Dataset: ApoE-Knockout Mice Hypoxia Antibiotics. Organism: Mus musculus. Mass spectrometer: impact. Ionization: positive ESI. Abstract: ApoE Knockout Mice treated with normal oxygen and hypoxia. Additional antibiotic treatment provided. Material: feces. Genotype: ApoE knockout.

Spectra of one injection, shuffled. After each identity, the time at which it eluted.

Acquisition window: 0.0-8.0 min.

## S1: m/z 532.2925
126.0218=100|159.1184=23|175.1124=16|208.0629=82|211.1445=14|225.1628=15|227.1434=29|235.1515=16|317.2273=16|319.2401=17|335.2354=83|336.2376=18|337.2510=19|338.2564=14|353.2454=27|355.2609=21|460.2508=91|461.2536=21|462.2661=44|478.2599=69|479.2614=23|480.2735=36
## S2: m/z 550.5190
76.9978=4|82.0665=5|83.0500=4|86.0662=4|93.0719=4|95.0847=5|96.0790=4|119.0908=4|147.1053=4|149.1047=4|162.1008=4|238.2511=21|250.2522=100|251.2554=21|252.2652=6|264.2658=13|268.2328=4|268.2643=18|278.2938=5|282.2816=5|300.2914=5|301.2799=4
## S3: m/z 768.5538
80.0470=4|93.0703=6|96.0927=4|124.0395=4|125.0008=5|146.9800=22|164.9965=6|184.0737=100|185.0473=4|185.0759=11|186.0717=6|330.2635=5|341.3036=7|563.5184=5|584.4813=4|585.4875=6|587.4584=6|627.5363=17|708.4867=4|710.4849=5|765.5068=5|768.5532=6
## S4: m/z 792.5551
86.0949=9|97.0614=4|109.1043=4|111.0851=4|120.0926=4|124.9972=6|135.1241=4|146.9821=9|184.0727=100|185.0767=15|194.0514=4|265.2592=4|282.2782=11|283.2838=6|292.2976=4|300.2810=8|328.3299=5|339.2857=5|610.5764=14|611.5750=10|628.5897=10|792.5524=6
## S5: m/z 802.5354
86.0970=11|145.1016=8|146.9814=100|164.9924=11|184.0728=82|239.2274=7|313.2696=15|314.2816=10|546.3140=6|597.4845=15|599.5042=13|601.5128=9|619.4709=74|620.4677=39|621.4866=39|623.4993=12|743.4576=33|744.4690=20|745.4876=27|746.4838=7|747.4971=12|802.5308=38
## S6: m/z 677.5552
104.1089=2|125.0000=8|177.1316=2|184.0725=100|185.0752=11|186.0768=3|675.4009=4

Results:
S1 (532.2925): Ion formula C26H46NO8S+; adduct and structure open. Likely class: Steroids and steroid derivatives. Eluted at 129 s.
Peaks: 478.2599 C26H40NO5S+; 460.2508 C26H38NO4S+; 355.2609 C24H35O2+; 353.2454 C24H33O2+; 337.2510 C24H33O+; 335.2354 C24H31O+; 319.2401 C24H31+; 317.2273 C24H29+; 235.1515 C15H23S+; 227.1434 C16H19O+; 225.1628 C17H21+; 208.0629 C7H14NO4S+; 175.1124 C12H15O+; 126.0218 C2H8NO3S+
S2 (550.5190): Ion C35H68NO3+, likely [M+H]+ of C35H67NO3; structure open. Likely class: Sphingolipids. Eluted at 430 s.
Peaks: 268.2643 C17H34NO+; 250.2522 C17H32N+; 95.0847 C7H11+; 83.0500 C5H7O+
S3 (768.5538): Ion formula C43H79NO8P+; adduct and structure open. Likely class: Glycerophospholipids. Eluted at 399 s.
Peaks: 768.5532 precursor; 627.5363 C41H71O4+; 587.4584 C37H64O3P+; 585.4875 C38H65O4+; 341.3036 C21H41O3+; 330.2635 C18H36NO4+; 184.0737 C5H15NO4P+; 124.0395 C6H6NO2+; 93.0703 C7H9+
S4 (792.5551): Ion C45H79NO8P+, likely [M+H]+ of C45H78NO8P; structure open. Likely class: Glycerophospholipids. Eluted at 427 s.
Peaks: 792.5524 precursor; 611.5750 C42H75O2+; 282.2782 C18H36NO+; 184.0727 C5H15NO4P+
S5 (802.5354): Lipid PC 36:5 (C44H78NO8P, [M+Na]+); chains and positions are not fixed. Eluted at 478 s.
Peaks: 802.5308 precursor; 744.4690 C41H70NaO8P+•; 743.4576 C41H69NaO8P+; 599.5042 C39H67O4+; 546.3140 C25H50NNaO8P+; 314.2816 C20H37NNa+; 164.9924 C2H7NaO5P+; 146.9814 C2H5NaO4P+; 145.1016 C11H13+; 86.0970 C5H12N+
S6 (677.5552): Level 3: SM 32:0;O2 | C37H77N2O6P | [M+H]+. Eluted at 319 s.
Peaks: 184.0725 C5H15NO4P+; 125.0000 C2H6O4P+
